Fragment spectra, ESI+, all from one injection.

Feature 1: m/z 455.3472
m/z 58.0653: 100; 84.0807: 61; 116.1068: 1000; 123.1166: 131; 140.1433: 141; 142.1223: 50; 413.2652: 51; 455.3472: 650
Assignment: Ion C25H47N2O5+, likely [M+H]+ of C25H46N2O5; structure open. Estimated probability 0.99. Eluted at 2.5 min.
Peaks: m/z 58.0653 C3H8N+; m/z 84.0807 C5H10N+; m/z 116.1068 C6H14NO+; m/z 123.1166 C9H15+; m/z 140.1433 C9H18N+; m/z 142.1223 C8H16NO+; m/z 455.3472 precursor

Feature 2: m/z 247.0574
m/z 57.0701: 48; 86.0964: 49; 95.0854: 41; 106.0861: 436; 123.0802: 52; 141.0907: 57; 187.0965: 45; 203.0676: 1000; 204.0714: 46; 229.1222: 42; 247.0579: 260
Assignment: Ion C11H12NaO5+, likely [M+Na]+ of C11H12O5; structure open. Another ion of the same compound would help confirm this. Estimated probability 0.92. Eluted at 2.6 min.
Peaks: m/z 57.0701 C4H9+; m/z 95.0854 C7H11+; m/z 123.0802 C8H11O+; m/z 203.0676 C10H12NaO3+ (loss of CO2); m/z 247.0579 precursor

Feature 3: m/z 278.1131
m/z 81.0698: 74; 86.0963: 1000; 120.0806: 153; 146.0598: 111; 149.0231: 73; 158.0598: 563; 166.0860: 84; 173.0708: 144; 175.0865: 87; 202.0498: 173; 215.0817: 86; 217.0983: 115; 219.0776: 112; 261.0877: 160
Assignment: Level 4: C13H15N3O4 | [M+H]+. Eluted at 2.8 min.
Peaks: m/z 81.0698 C6H9+; m/z 86.0963 C5H12N+; m/z 120.0806 C8H10N+; m/z 146.0598 C9H8NO+; m/z 149.0231 C8H5O3+; m/z 158.0598 C10H8NO+; m/z 166.0860 C9H12NO2+; m/z 173.0708 C10H9N2O+; m/z 175.0865 C10H11N2O+; m/z 202.0498 C11H8NO3+ (loss of C2H8N2O); m/z 215.0817 C12H11N2O2+ (loss of CH5NO2)

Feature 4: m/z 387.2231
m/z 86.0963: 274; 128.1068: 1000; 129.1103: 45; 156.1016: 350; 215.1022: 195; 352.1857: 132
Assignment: Ion C17H31N4O6+, likely [M+NH4]+ of C17H27N3O6; structure open. Estimated probability 0.95. Eluted at 3.2 min.
Peaks: m/z 86.0963 C5H12N+; m/z 128.1068 C7H14NO+; m/z 156.1016 C8H14NO2+; m/z 215.1022 C9H15N2O4+; m/z 352.1857 C17H26N3O5+ (loss of H2O + NH3)

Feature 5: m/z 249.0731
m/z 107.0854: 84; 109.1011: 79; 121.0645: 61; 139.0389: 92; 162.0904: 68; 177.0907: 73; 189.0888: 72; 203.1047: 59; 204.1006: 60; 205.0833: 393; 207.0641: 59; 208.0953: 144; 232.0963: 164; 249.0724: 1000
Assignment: Ion C11H14NaO5+, likely [M+Na]+ of C11H14O5; structure open. Estimated probability 0.91. Eluted at 3.2 min.
Peaks: m/z 107.0854 C8H11+; m/z 109.1011 C8H13+; m/z 121.0645 C8H9O+; m/z 139.0389 C7H7O3+; m/z 205.0833 C10H14NaO3+ (loss of CO2); m/z 207.0641 C11H11O4+ (loss of H3NaO); m/z 249.0724 precursor

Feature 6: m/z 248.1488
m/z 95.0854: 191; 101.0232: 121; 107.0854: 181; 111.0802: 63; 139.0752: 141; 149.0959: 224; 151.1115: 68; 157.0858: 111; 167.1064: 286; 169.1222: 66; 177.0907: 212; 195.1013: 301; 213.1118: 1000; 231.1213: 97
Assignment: Ion C11H22NO5+, likely [M+NH4]+ of C11H18O5; structure open. Estimated probability 1.00. Eluted at 3.3 min.
Possible structures for C11H18O5 [M+NH4]+ (probability): 4-oxoundecanedioic acid, O=C(O)CCCCCCC(=O)CCC(=O)O (in silico): 0.09; 9-hydroxyhexylitaconic acid, C=C(C(=O)O)C(CCCCC(C)O)C(=O)O: 0.04; not listed: 0.87
Peaks: m/z 95.0854 C7H11+; m/z 101.0232 C4H5O3+; m/z 107.0854 C8H11+; m/z 111.0802 C7H11O+; m/z 139.0752 C8H11O2+; m/z 149.0959 C10H13O+ (loss of CH9NO4); m/z 151.1115 C10H15O+ (loss of CH7NO4); m/z 157.0858 C8H13O3+ (loss of C3H9NO2); m/z 167.1064 C10H15O2+ (loss of CH7NO3); m/z 169.1222 C10H17O2+ (loss of CH5NO3); m/z 177.0907 C11H13O2+ (loss of H9NO3); m/z 195.1013 C11H15O3+ (loss of 2 H2O + NH3); m/z 213.1118 C11H17O4+ (loss of H2O + NH3); m/z 231.1213 C11H19O5+ (loss of NH3)

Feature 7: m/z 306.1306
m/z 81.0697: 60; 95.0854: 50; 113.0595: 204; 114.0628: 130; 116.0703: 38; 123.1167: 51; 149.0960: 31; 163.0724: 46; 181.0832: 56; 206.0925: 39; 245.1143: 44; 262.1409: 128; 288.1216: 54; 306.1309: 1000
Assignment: Ion C14H21NNaO5+, likely [M+Na]+ of C14H21NO5; structure open. Estimated probability 0.91. Eluted at 3.5 min.
Peaks: m/z 81.0697 C6H9+; m/z 95.0854 C7H11+; m/z 113.0595 C6H9O2+; m/z 123.1167 C9H15+; m/z 149.0960 C10H13O+; m/z 163.0724 C8H12NaO2+; m/z 181.0832 C8H14NaO3+; m/z 206.0925 C12H14O3+•; m/z 245.1143 C13H18NaO3+ (loss of CH3NO2); m/z 262.1409 C13H21NNaO3+ (loss of CO2); m/z 306.1309 precursor

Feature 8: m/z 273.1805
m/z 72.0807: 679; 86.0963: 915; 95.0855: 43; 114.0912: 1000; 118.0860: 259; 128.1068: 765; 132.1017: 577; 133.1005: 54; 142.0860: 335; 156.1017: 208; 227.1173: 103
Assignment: Ion C13H25N2O4+, likely [M+H]+ of C13H24N2O4; structure open. Estimated probability 0.98. Eluted at 3.6 min.
Possible structures for C13H24N2O4 [M+H]+ (probability): CC(=O)NC(CC(C)C)C(=O)NC(C(=O)O)C(C)C: 0.05; CCC(C)C(NC(C)=O)C(=O)NC(C(=O)O)C(C)C (in silico): 0.05; CC(=O)NC(C(=O)NC(CC(C)C)C(=O)O)C(C)C: 0.04; not listed: 0.86
Peaks: m/z 72.0807 C4H10N+; m/z 86.0963 C5H12N+; m/z 95.0855 C7H11+; m/z 114.0912 C6H12NO+; m/z 118.0860 C5H12NO2+; m/z 128.1068 C7H14NO+; m/z 132.1017 C6H14NO2+; m/z 133.1005 C10H13+; m/z 142.0860 C7H12NO2+; m/z 156.1017 C8H14NO2+

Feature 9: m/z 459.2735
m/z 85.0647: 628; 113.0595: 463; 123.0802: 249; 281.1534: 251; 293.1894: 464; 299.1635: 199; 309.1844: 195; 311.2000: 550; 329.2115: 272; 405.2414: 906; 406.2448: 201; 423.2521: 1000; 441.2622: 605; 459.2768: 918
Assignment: Unknown. Eluted at 3.7 min.

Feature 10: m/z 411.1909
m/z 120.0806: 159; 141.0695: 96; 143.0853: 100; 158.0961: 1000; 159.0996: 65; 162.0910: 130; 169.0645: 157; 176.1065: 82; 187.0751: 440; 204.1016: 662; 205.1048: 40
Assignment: Ion C23H27N2O5+, likely [M+H]+ of C23H26N2O5; structure open. Class: Carboxylic acids and derivatives. Estimated probability 0.96. Eluted at 3.9 min.
Peaks: m/z 120.0806 C8H10N+; m/z 141.0695 C11H9+; m/z 143.0853 C11H11+; m/z 158.0961 C11H12N+; m/z 162.0910 C10H12NO+; m/z 169.0645 C12H9O+; m/z 176.1065 C11H14NO+; m/z 187.0751 C12H11O2+; m/z 204.1016 C12H14NO2+

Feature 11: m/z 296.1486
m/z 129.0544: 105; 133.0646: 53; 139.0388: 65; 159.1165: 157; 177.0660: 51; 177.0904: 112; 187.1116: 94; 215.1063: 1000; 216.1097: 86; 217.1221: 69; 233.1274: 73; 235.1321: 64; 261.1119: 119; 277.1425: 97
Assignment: Ion C15H22NO5+, likely [M+NH4]+ of C15H18O5; structure open. Estimated probability 0.99. Eluted at 4.0 min.
Peaks: m/z 129.0544 C6H9O3+; m/z 133.0646 C9H9O+; m/z 139.0388 C7H7O3+; m/z 159.1165 C12H15+; m/z 177.0904 C11H13O2+; m/z 187.1116 C13H15O+; m/z 215.1063 C14H15O2+ (loss of CH7NO3); m/z 217.1221 C14H17O2+ (loss of CH5NO3); m/z 235.1321 C14H19O3+ (loss of CH3NO2); m/z 261.1119 C15H17O4+ (loss of H2O + NH3)

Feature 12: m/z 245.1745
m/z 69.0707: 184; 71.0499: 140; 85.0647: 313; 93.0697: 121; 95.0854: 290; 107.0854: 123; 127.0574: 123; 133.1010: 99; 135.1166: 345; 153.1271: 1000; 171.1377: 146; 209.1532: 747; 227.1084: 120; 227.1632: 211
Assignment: Ion C13H25O4+, likely [M+H]+ of C13H24O4; structure open. Estimated probability 0.93. Eluted at 4.0 min.
Peaks: m/z 69.0707 C5H9+; m/z 71.0499 C4H7O+; m/z 85.0647 C5H9O+; m/z 93.0697 C7H9+; m/z 95.0854 C7H11+; m/z 107.0854 C8H11+; m/z 133.1010 C10H13+; m/z 135.1166 C10H15+; m/z 153.1271 C10H17O+ (loss of C3H8O3); m/z 171.1377 C10H19O2+ (loss of C3H6O2); m/z 209.1532 C13H21O2+ (loss of 2 H2O); m/z 227.1632 C13H23O3+ (loss of H2O)

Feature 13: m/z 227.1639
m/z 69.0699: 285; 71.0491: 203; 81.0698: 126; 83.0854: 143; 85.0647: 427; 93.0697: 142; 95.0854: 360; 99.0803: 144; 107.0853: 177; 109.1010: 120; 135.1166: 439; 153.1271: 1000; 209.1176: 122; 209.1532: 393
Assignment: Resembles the [M+H-H2O]+ spectrum of 10-Hydroxydecanoic acid (O=C(O)CCCCCCCCCO, m/z 171.1380); the precursor differs by +C3H4O. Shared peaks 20, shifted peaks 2. Ion formula C13H23O3+. The scaffold is a hypothesis. Possibly an in-source product of scan 12. Eluted at 4.0 min.
Peaks: m/z 69.0699 C5H9+; m/z 71.0491 C4H7O+; m/z 81.0698 C6H9+; m/z 83.0854 C6H11+; m/z 85.0647 C5H9O+; m/z 93.0697 C7H9+; m/z 95.0854 C7H11+; m/z 99.0803 C6H11O+; m/z 107.0853 C8H11+; m/z 109.1010 C8H13+; m/z 135.1166 C10H15+ (loss of C3H8O3); m/z 153.1271 C10H17O+ (loss of C3H6O2); m/z 209.1532 C13H21O2+ (loss of H2O)

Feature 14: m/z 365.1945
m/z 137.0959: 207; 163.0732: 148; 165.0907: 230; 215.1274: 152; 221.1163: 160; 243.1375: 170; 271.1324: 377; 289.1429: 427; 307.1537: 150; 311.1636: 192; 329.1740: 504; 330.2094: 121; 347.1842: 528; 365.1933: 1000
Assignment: Tentative composition C20H29O6+. Estimated probability 0.81. Eluted at 4.0 min.
Peaks: m/z 137.0959 C9H13O+; m/z 165.0907 C10H13O2+; m/z 215.1274 C11H19O4+; m/z 221.1163 C13H17O3+; m/z 243.1375 C16H19O2+; m/z 271.1324 C17H19O3+ (loss of C3H10O3); m/z 289.1429 C17H21O4+ (loss of C3H8O2); m/z 307.1537 C17H23O5+ (loss of C3H6O); m/z 311.1636 C20H23O3+ (loss of 3 H2O); m/z 329.1740 C20H25O4+ (loss of 2 H2O); m/z 347.1842 C20H27O5+ (loss of H2O); m/z 365.1933 precursor

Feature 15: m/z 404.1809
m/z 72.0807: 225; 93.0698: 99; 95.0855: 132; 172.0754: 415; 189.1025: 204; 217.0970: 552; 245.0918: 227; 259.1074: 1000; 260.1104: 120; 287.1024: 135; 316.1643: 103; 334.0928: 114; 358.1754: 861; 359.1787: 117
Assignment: Ion C20H26N3O6+, likely [M+H]+ of C20H25N3O6; structure open. Estimated probability 0.82. Eluted at 4.0 min.
Peaks: m/z 72.0807 C4H10N+; m/z 93.0698 C7H9+; m/z 95.0855 C7H11+; m/z 172.0754 C11H10NO+; m/z 189.1025 C11H13N2O+; m/z 217.0970 C12H13N2O2+; m/z 245.0918 C13H13N2O3+; m/z 259.1074 C14H15N2O3+; m/z 287.1024 C15H15N2O4+; m/z 316.1643 C17H22N3O3+ (loss of C3H4O3); m/z 358.1754 C19H24N3O4+ (loss of CH2O2)

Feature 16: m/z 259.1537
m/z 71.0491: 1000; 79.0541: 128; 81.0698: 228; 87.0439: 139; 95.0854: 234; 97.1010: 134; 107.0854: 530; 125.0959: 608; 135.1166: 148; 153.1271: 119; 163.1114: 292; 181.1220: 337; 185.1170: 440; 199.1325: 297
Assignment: Ion C13H23O5+, likely [M+H]+ of C13H22O5; structure open. Estimated probability 0.79. Eluted at 4.1 min.
Peaks: m/z 71.0491 C4H7O+; m/z 79.0541 C6H7+; m/z 81.0698 C6H9+; m/z 87.0439 C4H7O2+; m/z 95.0854 C7H11+; m/z 97.1010 C7H13+; m/z 107.0854 C8H11+; m/z 125.0959 C8H13O+; m/z 135.1166 C10H15+; m/z 153.1271 C10H17O+; m/z 163.1114 C11H15O+ (loss of C2H8O4); m/z 181.1220 C11H17O2+ (loss of C2H6O3); m/z 185.1170 C10H17O3+ (loss of C3H6O2); m/z 199.1325 C11H19O3+ (loss of C2H4O2)

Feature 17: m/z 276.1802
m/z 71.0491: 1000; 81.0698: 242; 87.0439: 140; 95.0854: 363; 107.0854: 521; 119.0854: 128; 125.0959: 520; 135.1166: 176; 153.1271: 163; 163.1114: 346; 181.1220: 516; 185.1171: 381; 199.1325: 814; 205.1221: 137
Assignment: Ion C13H26NO5+, likely [M+NH4]+ of C13H22O5; structure open. Estimated probability 0.92. Eluted at 4.1 min.
Peaks: m/z 71.0491 C4H7O+; m/z 81.0698 C6H9+; m/z 87.0439 C4H7O2+; m/z 95.0854 C7H11+; m/z 107.0854 C8H11+; m/z 119.0854 C9H11+; m/z 125.0959 C8H13O+; m/z 135.1166 C10H15+; m/z 153.1271 C10H17O+; m/z 163.1114 C11H15O+; m/z 181.1220 C11H17O2+ (loss of C2H9NO3); m/z 185.1171 C10H17O3+ (loss of C3H9NO2); m/z 199.1325 C11H19O3+ (loss of C2H7NO2); m/z 205.1221 C13H17O2+ (loss of H9NO3)

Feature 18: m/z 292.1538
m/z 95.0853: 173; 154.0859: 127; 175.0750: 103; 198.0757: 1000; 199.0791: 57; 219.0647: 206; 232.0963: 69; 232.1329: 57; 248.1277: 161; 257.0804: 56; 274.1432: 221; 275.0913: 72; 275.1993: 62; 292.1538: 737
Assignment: Ion C16H22NO4+, likely [M+H]+ of C16H21NO4; structure open. Estimated probability 0.77. Eluted at 4.2 min.
Peaks: m/z 95.0853 C7H11+; m/z 154.0859 C8H12NO2+; m/z 175.0750 C11H11O2+; m/z 198.0757 C9H12NO4+ (loss of C7H10); m/z 219.0647 C12H11O4+ (loss of C4H11N); m/z 232.0963 C13H14NO3+ (loss of C3H8O); m/z 232.1329 C14H18NO2+ (loss of C2H4O2); m/z 248.1277 C14H18NO3+ (loss of C2H4O); m/z 274.1432 C16H20NO3+ (loss of H2O); m/z 292.1538 precursor

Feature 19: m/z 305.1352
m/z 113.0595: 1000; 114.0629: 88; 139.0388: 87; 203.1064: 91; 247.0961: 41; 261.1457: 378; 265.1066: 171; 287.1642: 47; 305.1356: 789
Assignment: Ion C15H22NaO5+, likely [M+Na]+ of C15H22O5; structure open. Estimated probability 0.95. Eluted at 4.4 min.
Peaks: m/z 113.0595 C6H9O2+; m/z 139.0388 C7H7O3+; m/z 203.1064 C13H15O2+; m/z 261.1457 C14H22NaO3+ (loss of CO2); m/z 305.1356 precursor

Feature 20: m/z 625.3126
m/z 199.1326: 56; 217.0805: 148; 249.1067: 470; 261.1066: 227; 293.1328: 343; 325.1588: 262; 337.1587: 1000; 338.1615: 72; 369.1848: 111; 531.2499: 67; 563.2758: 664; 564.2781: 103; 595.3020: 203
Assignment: Not annotated. Eluted at 4.5 min.

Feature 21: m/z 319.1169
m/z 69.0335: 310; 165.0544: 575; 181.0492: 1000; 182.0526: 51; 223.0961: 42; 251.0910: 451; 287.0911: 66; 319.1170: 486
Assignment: [M+H]+ of Dechlorogriseofulvin (C17H18O6); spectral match. COC1=CC(=O)CC(C)C12Oc1cc(OC)cc(OC)c1C2=O A positional isomer or stereoisomer could give the same spectrum. Eluted at 4.5 min.
Peaks: m/z 69.0335 C4H5O+; m/z 165.0544 C9H9O3+; m/z 181.0492 C9H9O4+; m/z 223.0961 C12H15O4+ (loss of C5H4O2); m/z 251.0910 C13H15O5+ (loss of C4H4O); m/z 287.0911 C16H15O5+ (loss of CH4O); m/z 319.1170 precursor

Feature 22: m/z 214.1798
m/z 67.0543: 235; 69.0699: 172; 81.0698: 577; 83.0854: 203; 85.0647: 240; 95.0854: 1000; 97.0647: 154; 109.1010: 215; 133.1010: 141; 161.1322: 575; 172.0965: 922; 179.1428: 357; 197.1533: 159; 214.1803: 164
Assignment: The ion is C12H24NO2+. Estimated probability 0.99. Eluted at 4.5 min.
Peaks: m/z 67.0543 C5H7+; m/z 69.0699 C5H9+; m/z 81.0698 C6H9+; m/z 83.0854 C6H11+; m/z 85.0647 C5H9O+; m/z 95.0854 C7H11+; m/z 97.0647 C6H9O+; m/z 109.1010 C8H13+; m/z 133.1010 C10H13+ (loss of C2H11NO2); m/z 161.1322 C12H17+ (loss of 2 H2O + NH3); m/z 179.1428 C12H19O+ (loss of H2O + NH3); m/z 197.1533 C12H21O2+ (loss of NH3); m/z 214.1803 precursor

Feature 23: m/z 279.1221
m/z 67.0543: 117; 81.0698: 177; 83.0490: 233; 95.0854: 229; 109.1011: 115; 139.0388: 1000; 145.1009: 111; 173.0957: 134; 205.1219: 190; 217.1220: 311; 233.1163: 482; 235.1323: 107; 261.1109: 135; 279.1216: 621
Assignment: The ion is C15H19O5+. Estimated probability 1.00. Eluted at 4.6 min.
Peaks: m/z 67.0543 C5H7+; m/z 81.0698 C6H9+; m/z 83.0490 C5H7O+; m/z 95.0854 C7H11+; m/z 109.1011 C8H13+; m/z 139.0388 C7H7O3+; m/z 145.1009 C11H13+; m/z 173.0957 C12H13O+; m/z 205.1219 C13H17O2+ (loss of C2H2O3); m/z 217.1220 C14H17O2+ (loss of CH2O3); m/z 233.1163 C14H17O3+ (loss of CH2O2); m/z 235.1323 C14H19O3+ (loss of CO2); m/z 261.1109 C15H17O4+ (loss of H2O); m/z 279.1216 precursor

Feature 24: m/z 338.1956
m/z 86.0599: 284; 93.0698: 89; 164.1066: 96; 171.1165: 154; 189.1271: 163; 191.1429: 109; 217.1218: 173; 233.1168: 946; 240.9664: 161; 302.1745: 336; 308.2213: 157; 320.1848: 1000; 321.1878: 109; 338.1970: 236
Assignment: The ion is C18H28NO5+. Estimated probability 1.00. Eluted at 4.6 min.
Peaks: m/z 86.0599 C4H8NO+; m/z 93.0698 C7H9+; m/z 164.1066 C10H14NO+; m/z 171.1165 C13H15+; m/z 189.1271 C13H17O+; m/z 191.1429 C13H19O+; m/z 217.1218 C14H17O2+; m/z 233.1168 C14H17O3+; m/z 302.1745 C18H24NO3+ (loss of 2 H2O); m/z 320.1848 C18H26NO4+ (loss of H2O); m/z 338.1970 precursor

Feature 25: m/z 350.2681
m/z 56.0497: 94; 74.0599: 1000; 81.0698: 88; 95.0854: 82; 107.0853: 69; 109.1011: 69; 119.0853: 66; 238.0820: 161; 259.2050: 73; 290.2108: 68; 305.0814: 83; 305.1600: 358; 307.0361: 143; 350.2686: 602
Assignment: The ion is C21H36NO3+. Estimated probability 1.00. Eluted at 4.8 min.
Peaks: m/z 56.0497 C3H6N+; m/z 74.0599 C3H8NO+; m/z 81.0698 C6H9+; m/z 95.0854 C7H11+; m/z 107.0853 C8H11+; m/z 109.1011 C8H13+; m/z 119.0853 C9H11+; m/z 259.2050 C18H27O+ (loss of C3H9NO2); m/z 290.2108 C18H28NO2+ (loss of C3H8O); m/z 350.2686 precursor

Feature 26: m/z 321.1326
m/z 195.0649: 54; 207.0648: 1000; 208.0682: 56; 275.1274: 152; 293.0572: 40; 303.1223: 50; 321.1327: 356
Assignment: Putatively mycophenolic acid (C17H20O6, [M+H]+): COc1c(C)c2c(c(O)c1CC=C(C)CCC(=O)O)C(=O)OC2. Eluted at 4.9 min.
Peaks: m/z 195.0649 C10H11O4+ (*c1c(O)c2c(c(C)c1OC)COC2=O); m/z 207.0648 C11H11O4+ (*Cc1c(O)c2c(c(C)c1OC)COC2=O); m/z 275.1274 C16H19O4+ (loss of CH2O2); m/z 303.1223 C17H19O5+ (loss of H2O); m/z 321.1327 precursor

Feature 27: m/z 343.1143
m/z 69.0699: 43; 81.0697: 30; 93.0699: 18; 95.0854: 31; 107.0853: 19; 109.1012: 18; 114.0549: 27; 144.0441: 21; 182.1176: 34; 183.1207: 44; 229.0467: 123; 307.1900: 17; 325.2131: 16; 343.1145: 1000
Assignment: The ion is C17H20NaO6+. Estimated probability 0.95. Eluted at 4.9 min.
Peaks: m/z 69.0699 C5H9+; m/z 81.0697 C6H9+; m/z 93.0699 C7H9+; m/z 95.0854 C7H11+; m/z 107.0853 C8H11+; m/z 109.1012 C8H13+; m/z 229.0467 C11H10NaO4+; m/z 343.1145 precursor

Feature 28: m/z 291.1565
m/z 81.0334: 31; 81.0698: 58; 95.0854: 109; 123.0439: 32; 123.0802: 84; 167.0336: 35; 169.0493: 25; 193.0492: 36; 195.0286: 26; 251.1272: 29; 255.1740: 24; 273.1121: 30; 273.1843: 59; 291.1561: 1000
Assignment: The ion is C15H24NaO4+. Another ion of the same compound would help confirm this. Estimated probability 0.92. Eluted at 4.9 min.
Peaks: m/z 81.0334 C5H5O+; m/z 81.0698 C6H9+; m/z 95.0854 C7H11+; m/z 123.0439 C7H7O2+; m/z 123.0802 C8H11O+; m/z 169.0493 C8H9O4+; m/z 291.1561 precursor

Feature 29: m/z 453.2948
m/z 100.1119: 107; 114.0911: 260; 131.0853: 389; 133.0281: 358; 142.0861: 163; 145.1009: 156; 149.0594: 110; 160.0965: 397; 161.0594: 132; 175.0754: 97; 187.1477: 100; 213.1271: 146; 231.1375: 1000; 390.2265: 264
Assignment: Ion C24H41N2O6+, likely [M+NH4]+ of C24H37NO6; structure open. Estimated probability 0.97. Eluted at 5.0 min.
Peaks: m/z 100.1119 C6H14N+; m/z 114.0911 C6H12NO+; m/z 131.0853 C10H11+; m/z 133.0281 C8H5O2+; m/z 142.0861 C7H12NO2+; m/z 145.1009 C11H13+; m/z 149.0594 C9H9O2+; m/z 160.0965 C7H14NO3+; m/z 161.0594 C10H9O2+; m/z 175.0754 C11H11O2+; m/z 187.1477 C14H19+; m/z 213.1271 C15H17O+; m/z 231.1375 C15H19O2+; m/z 390.2265 C22H32NO5+ (loss of C2H9NO)

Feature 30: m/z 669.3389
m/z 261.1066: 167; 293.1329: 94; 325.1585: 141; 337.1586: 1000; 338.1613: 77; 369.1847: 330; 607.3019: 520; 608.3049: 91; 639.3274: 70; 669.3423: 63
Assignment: No annotation. Eluted at 5.0 min.

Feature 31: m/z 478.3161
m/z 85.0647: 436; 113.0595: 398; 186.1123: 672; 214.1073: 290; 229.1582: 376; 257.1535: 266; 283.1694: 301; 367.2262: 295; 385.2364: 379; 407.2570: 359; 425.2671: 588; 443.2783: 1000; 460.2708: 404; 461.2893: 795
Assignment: The ion is C27H44NO6+. Class: Steroids and steroid derivatives. Estimated probability 1.00. Eluted at 5.1 min.
Peaks: m/z 85.0647 C5H9O+; m/z 113.0595 C6H9O2+; m/z 186.1123 C9H16NO3+; m/z 214.1073 C10H16NO4+; m/z 229.1582 C16H21O+; m/z 257.1535 C17H21O2+; m/z 367.2262 C24H31O3+; m/z 385.2364 C24H33O4+ (loss of C3H11NO2); m/z 407.2570 C27H35O3+ (loss of H9NO3); m/z 425.2671 C27H37O4+ (loss of 2 H2O + NH3); m/z 443.2783 C27H39O5+ (loss of H2O + NH3); m/z 461.2893 C27H41O6+ (loss of NH3)

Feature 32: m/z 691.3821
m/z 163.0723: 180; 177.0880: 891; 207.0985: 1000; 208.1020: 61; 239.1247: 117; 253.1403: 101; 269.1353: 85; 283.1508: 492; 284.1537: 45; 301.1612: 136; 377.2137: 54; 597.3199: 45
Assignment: No annotation. Eluted at 5.3 min.

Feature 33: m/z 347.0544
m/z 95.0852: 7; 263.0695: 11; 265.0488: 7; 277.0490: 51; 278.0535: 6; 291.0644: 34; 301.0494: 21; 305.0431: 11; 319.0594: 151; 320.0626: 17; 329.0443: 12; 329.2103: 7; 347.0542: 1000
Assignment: Ion C20H11O6+, likely [M+H]+ of C20H10O6; structure open. Estimated probability 0.95. Eluted at 5.3 min.
Peaks: m/z 263.0695 C17H11O3+ (loss of C3O3); m/z 265.0488 C16H9O4+ (loss of C4H2O2); m/z 277.0490 C17H9O4+ (loss of C3H2O2); m/z 291.0644 C18H11O4+ (loss of C2O2); m/z 319.0594 C19H11O5+ (loss of CO); m/z 347.0542 precursor

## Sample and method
Organism or sample type: Alternaria
Instrument: Q Exactive
Sample: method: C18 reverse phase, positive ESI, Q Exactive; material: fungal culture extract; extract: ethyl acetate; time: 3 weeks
Project: Chemical and Genetic Fungal Diversity
Tags: LCMS, ALTERNARIA
